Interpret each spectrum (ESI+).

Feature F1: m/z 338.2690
mass=338.2697, height=100 precursor;
mass=321.2426, height=49 C18H34NaO3+;
mass=320.2638, height=42;
mass=320.2422, height=28;
mass=137.0949, height=27 C7H14NaO+;
mass=219.1715, height=26 C13H24NaO+;
mass=109.0630, height=20 C5H10NaO+;
mass=303.2324, height=20;
mass=91.0562, height=19;
mass=115.0571, height=17;
mass=203.1492, height=17;
mass=303.2483, height=14;
mass=121.1049, height=13;
mass=67.0565, height=13
Annotation: Composition C18H37NNaO3+; not identified further. This ion alone may not settle the call. RT 369 s.

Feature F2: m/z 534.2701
mass=193.0867, height=100 C11H13O3+;
mass=161.0603, height=36 C10H9O2+;
mass=179.0724, height=22 C10H11O3+;
mass=291.1069, height=20 C12H19O8+;
mass=323.1278, height=17;
mass=393.1700, height=15;
mass=163.0748, height=13 C10H11O2+;
mass=133.0660, height=9 C9H9O+;
mass=415.1747, height=8 C23H27O7+;
mass=131.0496, height=8 C9H7O+;
mass=105.0721, height=6;
mass=301.1442, height=6 C18H21O4+;
mass=259.0750, height=6 C18H11O2+;
mass=137.0584, height=5
Annotation: Ion C28H40NO9+, likely [M+NH4]+ of C28H36O9; structure open. Likely class: Phenols. RT 374 s.

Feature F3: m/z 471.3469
mass=201.1653, height=100 C15H21+;
mass=425.3436, height=67 C29H45O2+;
mass=205.1581, height=66 C14H21O+;
mass=219.1031, height=51 C13H15O3+;
mass=189.1632, height=50 C14H21+;
mass=435.3181, height=50;
mass=407.3299, height=36 C29H43O+;
mass=453.3388, height=36 C30H45O3+;
mass=223.1679, height=34 C14H23O2+;
mass=369.1221, height=30;
mass=407.3463, height=29;
mass=241.1915, height=29;
mass=177.1636, height=29 C13H21+;
mass=121.1003, height=29 C9H13+
Annotation: Composition C30H47O4+; not identified further. RT 375 s.

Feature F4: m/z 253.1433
mass=165.0541, height=100 C9H9O3+;
mass=123.0440, height=97 C7H7O2+;
mass=137.0607, height=59 C8H9O2+;
mass=81.0711, height=48 C6H9+;
mass=221.1140, height=40;
mass=95.0870, height=33 C7H11+;
mass=179.1066, height=32 C11H15O2+;
mass=93.0709, height=30 C7H9+;
mass=57.0723, height=28;
mass=55.0552, height=28 C4H7+;
mass=217.1928, height=28;
mass=91.0550, height=25 C7H7+;
mass=109.1016, height=22 C8H13+;
mass=77.0377, height=22 C6H5+
Annotation: Ion C14H21O4+, likely [M+H]+ of C14H20O4; structure open. RT 398 s.

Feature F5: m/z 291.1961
mass=249.1847, height=100 C16H25O2+;
mass=233.1533, height=20 C15H21O2+;
mass=291.1944, height=18 precursor;
mass=203.1067, height=8 C13H15O2+;
mass=217.1221, height=5 C14H17O2+;
mass=161.0958, height=5 C11H13O+;
mass=219.1466, height=3;
mass=191.1058, height=2;
mass=217.1573, height=2;
mass=57.0735, height=2;
mass=173.0982, height=2;
mass=189.1241, height=1;
mass=91.0535, height=1;
mass=159.0815, height=1
Annotation: Composition C18H27O3+; not identified further. RT 398 s.
Candidates, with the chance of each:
  8% COC(=O)CC(O)c1cc(C(C)(C)C)c(O)c(C(C)(C)C)c1 as [M+H-H2O]+
  5% 1-(3,5-ditert-butyl-4-hydroxyphenyl)butane-1,3-dione, CC(=O)CC(=O)c1cc(C(C)(C)C)c(O)c(C(C)(C)C)c1 as [M+H]+
  87% not listed

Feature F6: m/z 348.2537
mass=80.0508, height=100 C5H6N+;
mass=307.1589, height=71;
mass=133.0652, height=30 C9H9O+;
mass=181.0852, height=12 C10H13O3+;
mass=107.0494, height=12 C7H7O+;
mass=163.0755, height=10 C10H11O2+;
mass=348.2526, height=10 precursor;
mass=195.0730, height=8;
mass=96.9969, height=8;
mass=77.0398, height=7 C6H5+;
mass=195.0623, height=6;
mass=105.0702, height=6 C8H9+;
mass=207.1154, height=5;
mass=115.0599, height=4
Annotation: Composition C21H34NO3+; not identified further. RT 403 s.

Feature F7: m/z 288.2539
mass=95.0873, height=100 C7H11+;
mass=217.1967, height=91 C16H25+;
mass=69.0709, height=81 C5H9+;
mass=81.0709, height=69 C6H9+;
mass=83.0870, height=67 C6H11+;
mass=133.1006, height=59 C10H13+;
mass=55.0571, height=54;
mass=67.0562, height=52;
mass=161.1320, height=49;
mass=105.0704, height=43 C8H9+;
mass=147.1179, height=42 C11H15+;
mass=97.1034, height=41;
mass=135.1190, height=40;
mass=109.1029, height=40 C8H13+
Annotation: Composition C16H34NO3+; not identified further. RT 405 s.

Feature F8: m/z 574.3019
mass=353.1375, height=100 C21H21O5+;
mass=321.1094, height=97;
mass=455.2073, height=57 C26H31O7+;
mass=167.0719, height=33 C9H11O3+;
mass=191.0704, height=30 C11H11O3+;
mass=289.0888, height=30 C19H13O3+;
mass=423.1756, height=21;
mass=261.0902, height=13 C18H13O2+;
mass=391.1573, height=12;
mass=199.0751, height=12 C13H11O2+;
mass=293.1167, height=12 C19H17O3+;
mass=290.0935, height=8;
mass=279.2267, height=8;
mass=233.0974, height=8 C17H13O+
Annotation: Composition C31H44NO9+; not identified further. Likely class: 2-arylbenzofuran flavonoids. RT 414 s.

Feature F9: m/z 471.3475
mass=201.1635, height=100 C15H21+;
mass=435.3264, height=98 C30H43O2+;
mass=205.1629, height=67;
mass=119.0846, height=64 C9H11+;
mass=121.1004, height=60 C9H13+;
mass=471.3509, height=51 precursor;
mass=149.1324, height=48 C11H17+;
mass=145.1006, height=47 C11H13+;
mass=187.1479, height=43 C14H19+;
mass=175.1522, height=41;
mass=93.0703, height=38 C7H9+;
mass=247.1739, height=37;
mass=133.1029, height=36 C10H13+;
mass=105.0710, height=32 C8H9+
Annotation: Composition C30H47O4+; not identified further. Likely class: Prenol lipids. RT 417 s.

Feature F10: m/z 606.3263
mass=209.0815, height=100 C11H13O4+;
mass=293.1398, height=86 C16H21O5+;
mass=223.0954, height=45 C12H15O4+;
mass=193.0875, height=27 C11H13O3+;
mass=353.1434, height=23 C14H25O10+;
mass=191.0732, height=23;
mass=296.2587, height=18 C18H34NO2+;
mass=423.1780, height=17;
mass=179.0695, height=17 C10H11O3+;
mass=177.0549, height=16 C10H9O3+;
mass=321.1075, height=15;
mass=161.0611, height=11 C10H9O2+;
mass=85.0651, height=10 C5H9O+;
mass=318.2382, height=8
Annotation: Composition C32H48NO10+; not identified further. RT 418 s.

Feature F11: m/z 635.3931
mass=435.3265, height=100 C30H43O2+;
mass=453.3389, height=73 C30H45O3+;
mass=409.3100, height=53 C28H41O2+;
mass=635.3922, height=32 precursor;
mass=407.3237, height=25;
mass=147.0452, height=25 C9H7O2+;
mass=389.3177, height=20;
mass=201.1646, height=15 C15H21+;
mass=187.1486, height=15 C14H19+;
mass=425.3416, height=15 C29H45O2+;
mass=165.0548, height=13 C9H9O3+;
mass=247.1750, height=11;
mass=189.1639, height=10 C14H21+;
mass=259.1720, height=10 C17H23O2+
Annotation: Ion C39H55O7+, likely [M+H]+ of C39H54O7; structure open. Likely class: Prenol lipids. RT 421 s.

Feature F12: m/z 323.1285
mass=291.1024, height=100 C19H15O3+;
mass=259.0736, height=52;
mass=323.1255, height=50 precursor;
mass=202.0781, height=43;
mass=260.0859, height=38;
mass=203.0829, height=36;
mass=231.0788, height=35;
mass=248.0841, height=29;
mass=263.1064, height=26 C18H15O2+;
mass=161.0585, height=24;
mass=293.0840, height=18 C18H13O4+;
mass=137.0592, height=16 C8H9O2+;
mass=308.1004, height=14;
mass=191.0868, height=13 C15H11+
Annotation: Composition C20H19O4+; not identified further. RT 422 s.

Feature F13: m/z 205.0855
mass=149.0225, height=100 C8H5O3+;
mass=121.0291, height=32 C7H5O2+;
mass=93.0334, height=21 C6H5O+;
mass=65.0414, height=17;
mass=80.0261, height=6;
mass=121.0409, height=6;
mass=93.0729, height=4;
mass=91.0546, height=3;
mass=149.0453, height=3;
mass=84.9577, height=3;
mass=41.0409, height=3;
mass=57.0692, height=3;
mass=65.0347, height=2
Annotation: Composition C12H13O3+; not identified further. Likely class: Benzene and substituted derivatives. RT 422 s.

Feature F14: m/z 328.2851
mass=74.0615, height=100 C3H8NO+;
mass=328.2892, height=63 precursor;
mass=283.1768, height=19;
mass=67.0563, height=18;
mass=280.2691, height=18;
mass=91.0563, height=15;
mass=109.1075, height=10;
mass=79.0551, height=10 C6H7+;
mass=60.0462, height=10;
mass=73.0332, height=9;
mass=98.9877, height=8;
mass=310.2753, height=8 C19H36NO2+;
mass=55.0568, height=8;
mass=133.1046, height=8
Annotation: Composition C19H38NO3+; not identified further. RT 422 s.

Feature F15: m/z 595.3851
mass=595.3844, height=100 precursor;
mass=451.2697, height=80 C25H39O7+;
mass=253.1949, height=38 C19H25+;
mass=271.2044, height=31 C19H27O+;
mass=289.2187, height=19 C19H29O2+;
mass=317.1109, height=17;
mass=296.2580, height=14;
mass=415.3256, height=13 C27H43O3+;
mass=127.0396, height=10 C6H7O3+;
mass=163.0616, height=9 C6H11O5+;
mass=161.1352, height=9;
mass=271.2249, height=8;
mass=433.3185, height=7 C23H45O7+;
mass=397.3169, height=7
Annotation: Ion C33H55O9+, likely [M+H]+ of C33H54O9; structure open. Likely class: Steroids and steroid derivatives. RT 424 s.

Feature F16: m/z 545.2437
mass=545.2426, height=100 precursor;
mass=324.1277, height=32;
mass=292.1073, height=26;
mass=291.1033, height=22;
mass=479.2177, height=21 C31H28FN2O2+;
mass=528.1460, height=15;
mass=323.1311, height=15;
mass=489.1586, height=15;
mass=513.2895, height=12;
mass=426.1976, height=12;
mass=161.0568, height=10 C5H9N2O4+;
mass=137.0611, height=10;
mass=260.0802, height=8;
mass=398.1934, height=8
Annotation: C32H34FN2O5+ fits the precursor and fragments; [M+H]+ of C32H33FN2O5. Structure not assigned. RT 424 s.

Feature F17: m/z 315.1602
mass=169.0648, height=100 C12H9O+;
mass=115.0540, height=27 C9H7+;
mass=280.2644, height=27;
mass=263.2382, height=22;
mass=95.0865, height=18 C7H11+;
mass=81.0714, height=17 C6H9+;
mass=245.2303, height=14;
mass=109.1017, height=13 C8H13+;
mass=213.0916, height=9 C14H13O2+;
mass=67.0546, height=9 C5H7+;
mass=83.0869, height=8 C6H11+;
mass=133.1004, height=8 C10H13+;
mass=183.0778, height=8;
mass=69.0714, height=7 C5H9+
Annotation: Composition C19H23O4+; not identified further. RT 428 s.

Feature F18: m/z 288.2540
mass=81.0709, height=100 C6H9+;
mass=95.0859, height=85 C7H11+;
mass=217.1931, height=68;
mass=69.0711, height=64 C5H9+;
mass=67.0563, height=53;
mass=83.0862, height=49 C6H11+;
mass=121.1004, height=48 C9H13+;
mass=235.2041, height=46;
mass=147.1169, height=44 C11H15+;
mass=91.0555, height=43 C7H7+;
mass=133.1013, height=43 C10H13+;
mass=93.0707, height=43 C7H9+;
mass=55.0565, height=43;
mass=253.2156, height=41 C16H29O2+
Annotation: Composition C16H34NO3+; not identified further. RT 435 s.

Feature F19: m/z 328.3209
mass=310.3090, height=100 C20H40NO+;
mass=328.3204, height=40 precursor;
mass=100.0770, height=13 C5H10NO+;
mass=98.9847, height=10;
mass=86.0596, height=10 C4H8NO+;
mass=73.0295, height=6 C3H5O2+;
mass=133.0840, height=4;
mass=283.1633, height=3;
mass=45.0356, height=2;
mass=43.0567, height=2;
mass=89.0645, height=2;
mass=118.0880, height=1
Annotation: Ion C20H42NO2+, likely [M+H]+ of C20H41NO2; structure open. RT 440 s.

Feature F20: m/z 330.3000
mass=74.0618, height=100 C3H8NO+;
mass=105.0702, height=72 C8H9+;
mass=133.0661, height=61;
mass=163.0760, height=57;
mass=107.0502, height=48 C7H7O+;
mass=91.0555, height=21 C7H7+;
mass=159.0805, height=19;
mass=189.0874, height=17;
mass=115.0520, height=16;
mass=121.0655, height=16 C8H9O+;
mass=312.2909, height=16 C19H38NO2+;
mass=145.0669, height=15;
mass=79.0555, height=14 C6H7+;
mass=177.0939, height=14
Annotation: Tentative composition C19H40NO3+. RT 442 s.

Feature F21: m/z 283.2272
mass=95.0859, height=100 C7H11+;
mass=67.0547, height=95 C5H7+;
mass=81.0715, height=90 C6H9+;
mass=93.0690, height=77 C7H9+;
mass=107.0854, height=63 C8H11+;
mass=109.1003, height=60 C8H13+;
mass=55.0202, height=55;
mass=121.1008, height=53 C9H13+;
mass=79.0528, height=52;
mass=55.0557, height=50 C4H7+;
mass=123.1168, height=50 C9H15+;
mass=91.0539, height=49 C7H7+;
mass=133.0956, height=37;
mass=85.0675, height=36
Annotation: Composition C17H31O3+; not identified further. RT 444 s.

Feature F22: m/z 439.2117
mass=151.0751, height=100 C9H11O2+;
mass=383.1497, height=84 C22H23O6+;
mass=233.0816, height=82 C13H13O4+;
mass=203.1076, height=35 C13H15O2+;
mass=205.1233, height=34 C13H17O2+;
mass=439.2125, height=32 precursor;
mass=219.0666, height=27 C12H11O4+;
mass=121.0657, height=23 C8H9O+;
mass=297.0767, height=17 C17H13O5+;
mass=177.0556, height=16 C10H9O3+;
mass=149.0607, height=13 C9H9O2+;
mass=133.0656, height=10 C9H9O+;
mass=207.1028, height=10 C12H15O3+;
mass=163.0391, height=7 C9H7O3+
Annotation: Ion C26H31O6+, likely [M+H]+ of C26H30O6; structure open. RT 445 s.

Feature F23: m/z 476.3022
mass=254.1027, height=100 C12H16NO5+;
mass=208.0979, height=53 C11H14NO3+;
mass=476.2983, height=34 precursor;
mass=223.0596, height=23 C11H11O5+;
mass=177.0540, height=11 C10H9O3+;
mass=181.0522, height=8;
mass=441.3141, height=4;
mass=162.0893, height=3;
mass=430.2905, height=3;
mass=149.0556, height=2;
mass=69.0722, height=2;
mass=423.3151, height=2;
mass=81.0642, height=2;
mass=121.0670, height=2
Annotation: Ion C27H42NO6+, likely [M+H]+ of C27H41NO6; structure open. RT 453 s.
Candidates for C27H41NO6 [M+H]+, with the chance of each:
  23% CCCCCC1CCC(C)CCCCC(=O)N(C)C(Cc2ccc(OCC(=O)O)cc2)C(=O)O1 (in silico)
  77% not listed

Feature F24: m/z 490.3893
mass=205.1601, height=100 C14H21O+;
mass=437.3388, height=83 C30H45O2+;
mass=409.3404, height=65;
mass=189.1640, height=55 C14H21+;
mass=427.3638, height=54;
mass=455.3612, height=48;
mass=203.1798, height=47 C15H23+;
mass=455.3281, height=46;
mass=409.3596, height=34;
mass=391.3501, height=31;
mass=187.1485, height=29 C14H19+;
mass=201.1628, height=28 C15H21+;
mass=95.0836, height=28;
mass=133.1014, height=26 C10H13+
Annotation: Composition C30H52NO4+; not identified further. Likely class: Prenol lipids. RT 455 s.

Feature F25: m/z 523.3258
mass=177.0542, height=100 C10H9O3+;
mass=145.0300, height=33 C9H5O2+;
mass=505.3170, height=22 C29H45O7+;
mass=117.0339, height=4;
mass=135.1161, height=3;
mass=280.2611, height=3;
mass=147.0433, height=2;
mass=251.0905, height=2;
mass=244.1540, height=2;
mass=505.3415, height=2;
mass=149.0521, height=2;
mass=125.0069, height=1;
mass=107.0845, height=1;
mass=195.0353, height=1
Annotation: Composition C29H47O8+; not identified further. Likely class: Cinnamic acids and derivatives. RT 457 s.
Candidates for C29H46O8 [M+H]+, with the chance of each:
  15% COc1cc(C=CC(=O)OCCCCCCCCCCCCCCCC(=O)OC(CO)CO)ccc1O
  6% COc1cc(C=CC(=O)OCCCCCCCCCCCCCCCC(=O)OCC(O)CO)ccc1O (in silico)
  79% not listed

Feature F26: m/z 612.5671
mass=298.2741, height=100 C18H36NO2+;
mass=280.2628, height=84 C18H34NO+;
mass=263.2365, height=28 C18H31O+;
mass=245.2240, height=16 C13H29N2O2+;
mass=281.2397, height=9;
mass=156.1357, height=7;
mass=172.1310, height=6;
mass=298.2461, height=5;
mass=281.2764, height=5;
mass=95.0854, height=4 C7H11+;
mass=155.1055, height=4;
mass=264.2166, height=4;
mass=165.1664, height=4;
mass=297.2463, height=4
Annotation: Composition C36H74N3O4+; not identified further. This ion alone may not settle the call. RT 457 s.

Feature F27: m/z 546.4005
mass=529.3729, height=100 C29H53O8+;
mass=546.4016, height=87 precursor;
mass=291.2306, height=34 C19H31O2+;
mass=247.2058, height=31 C17H27O+;
mass=403.2376, height=28 C20H35O8+;
mass=133.0851, height=28;
mass=89.0614, height=24;
mass=165.0907, height=24 C10H13O2+;
mass=403.2190, height=13;
mass=279.0027, height=12;
mass=381.3165, height=11 C27H41O+;
mass=335.2593, height=11;
mass=255.2113, height=11 C19H27+;
mass=441.0558, height=10
Annotation: Ion C29H56NO8+, likely [M+NH4]+ of C29H52O8; structure open. Likely class: Benzene and substituted derivatives. RT 459 s.
Candidates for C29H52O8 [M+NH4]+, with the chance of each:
  30% CCCCCCC(C)(C)c1ccc(OCCOCCOCCOCCOCCOCCOCCO)cc1
  15% CCCCCCCCCc1ccc(OCCOCCOCCOCCOCCOCCOCCO)cc1
  5% CCC(C)CCC(CC)c1ccc(OCCOCCOCCOCCOCCOCCOCCO)cc1
  4% CC(C)CCCCCCc1ccc(OCCOCCOCCOCCOCCOCCOCCO)cc1
  46% not listed

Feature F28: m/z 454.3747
mass=437.3450, height=100 C23H49O7+;
mass=283.1911, height=29;
mass=89.0604, height=26 C4H9O2+;
mass=454.3768, height=22 precursor;
mass=133.0862, height=22 C6H13O3+;
mass=177.1195, height=21;
mass=299.2601, height=19;
mass=437.3686, height=16;
mass=243.2306, height=14 C15H31O2+;
mass=85.0992, height=13;
mass=320.2461, height=8;
mass=199.2049, height=7 C13H27O+;
mass=71.0900, height=7;
mass=401.3506, height=6
Annotation: Ion C23H52NO7+, likely [M+NH4]+ of C23H48O7; structure open. Likely class: Organooxygen compounds. RT 460 s.
Candidates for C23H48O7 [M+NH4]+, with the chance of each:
  44% CCCCCCCCCCCOCCOCCOCCOCCOCCOCCO
  56% not listed

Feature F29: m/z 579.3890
mass=579.3879, height=100 precursor;
mass=255.2114, height=57 C19H27+;
mass=435.2722, height=56 C25H39O6+;
mass=161.1342, height=14 C12H17+;
mass=273.2209, height=8 C19H29O+;
mass=173.1296, height=4;
mass=285.2585, height=4 C21H33+;
mass=91.0385, height=4 C3H7O3+;
mass=159.1174, height=3 C12H15+;
mass=147.1146, height=3;
mass=145.0512, height=3 C6H9O4+;
mass=417.3475, height=2;
mass=115.0744, height=2 C6H11O2+;
mass=199.1559, height=2
Annotation: Level 3: C33H54O8 | [M+H]+ | Timosaponin a1 or isomer | CC1CCC2(OC1)OC1CC3C4CCC5CC(OC6OC(CO)C(O)C(O)C6O)CCC5(C)C4CCC3(C)C1C2C. (Lipids and lipid-like molecules / Steroids and steroid derivatives). RT 460 s.

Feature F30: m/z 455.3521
mass=437.3413, height=100 C30H45O2+;
mass=203.1794, height=83 C15H23+;
mass=455.3549, height=39 precursor;
mass=247.1755, height=39;
mass=201.1623, height=38;
mass=207.1737, height=37 C14H23O+;
mass=147.1177, height=35 C11H15+;
mass=437.3623, height=34;
mass=189.1645, height=34 C14H21+;
mass=133.0993, height=33;
mass=119.0875, height=29;
mass=95.0844, height=24 C7H11+;
mass=215.1728, height=21;
mass=177.1564, height=19
Annotation: Composition C30H47O3+; not identified further. Likely class: Prenol lipids. RT 463 s.
Candidates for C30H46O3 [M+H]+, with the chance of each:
  15% 3-Hydroxy-11-ursen-28,13-olide, CC1CCC23CCC4(C)C5(C)CCC6C(C)(C)C(O)CCC6(C)C5C=CC4(OC2=O)C3C1C
  6% 3alpha-hydroxyolean-11-en-28,13beta-olide, CC1(C)CCC23CCC4(C)C5(C)CCC6C(C)(C)C(O)CCC6(C)C5C=CC4(OC2=O)C3C1
  79% not listed

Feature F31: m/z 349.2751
mass=349.2742, height=100 precursor;
mass=179.1432, height=47 C12H19O+;
mass=123.0808, height=29 C8H11O+;
mass=293.2049, height=12;
mass=133.0628, height=11;
mass=134.0673, height=11;
mass=107.0526, height=8;
mass=109.0662, height=8 C7H9O+;
mass=135.0807, height=8 C9H11O+;
mass=93.0700, height=7 C7H9+;
mass=121.0678, height=5;
mass=108.0538, height=5;
mass=105.0678, height=5;
mass=95.0868, height=5 C7H11+
Annotation: Composition C22H37O3+; not identified further. RT 471 s.
Candidates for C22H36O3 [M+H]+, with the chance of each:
  20% 12,15-Epoxy-13,14-dimethyleicosa-10,12,14-trienoic acid, CCCCCc1oc(C=CCCCCCCCCC(=O)O)c(C)c1C
  10% CCCC=Cc1oc(CCCCCCCCCCC(=O)O)c(C)c1C
  70% not listed

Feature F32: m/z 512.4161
mass=327.1998, height=100 C14H31O8+;
mass=512.4179, height=64 precursor;
mass=133.0865, height=44 C6H13O3+;
mass=89.0607, height=39 C4H9O2+;
mass=177.1171, height=18;
mass=495.3819, height=16;
mass=239.1548, height=6;
mass=327.2244, height=6;
mass=283.1662, height=6;
mass=45.0363, height=6;
mass=107.0497, height=5 C7H7O+;
mass=80.0502, height=3;
mass=221.1306, height=2;
mass=221.1432, height=2
Annotation: Ion C26H58NO8+, likely [M+NH4]+ of C26H54O8; structure open. Likely class: Organooxygen compounds. RT 471 s.
Candidates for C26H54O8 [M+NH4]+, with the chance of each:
  30% Dodecylheptaglycol, CCCCCCCCCCCCOCCOCCOCCOCCOCCOCCOCCO
  5% CCCCCCCCCCC(C)OCCOCCOCCOCCOCCOCCOCCO (in silico)
  65% not listed

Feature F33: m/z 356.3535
mass=338.3420, height=100 C22H44NO+;
mass=356.3523, height=38 precursor;
mass=100.0758, height=16 C5H10NO+;
mass=339.2856, height=5;
mass=70.0666, height=3;
mass=86.0626, height=3;
mass=118.0882, height=2;
mass=67.0610, height=1;
mass=89.0599, height=1;
mass=145.1037, height=1
Annotation: Ion C22H46NO2+, likely [M+H]+ of C22H45NO2; structure open. RT 474 s.

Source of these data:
Source given for the study: unidentified soil organisms
MS platform: TripleTOF 5600
Study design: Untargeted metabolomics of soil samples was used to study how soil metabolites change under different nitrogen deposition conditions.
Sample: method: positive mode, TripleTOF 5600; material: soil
Title: Nitrogen deposition soil samples
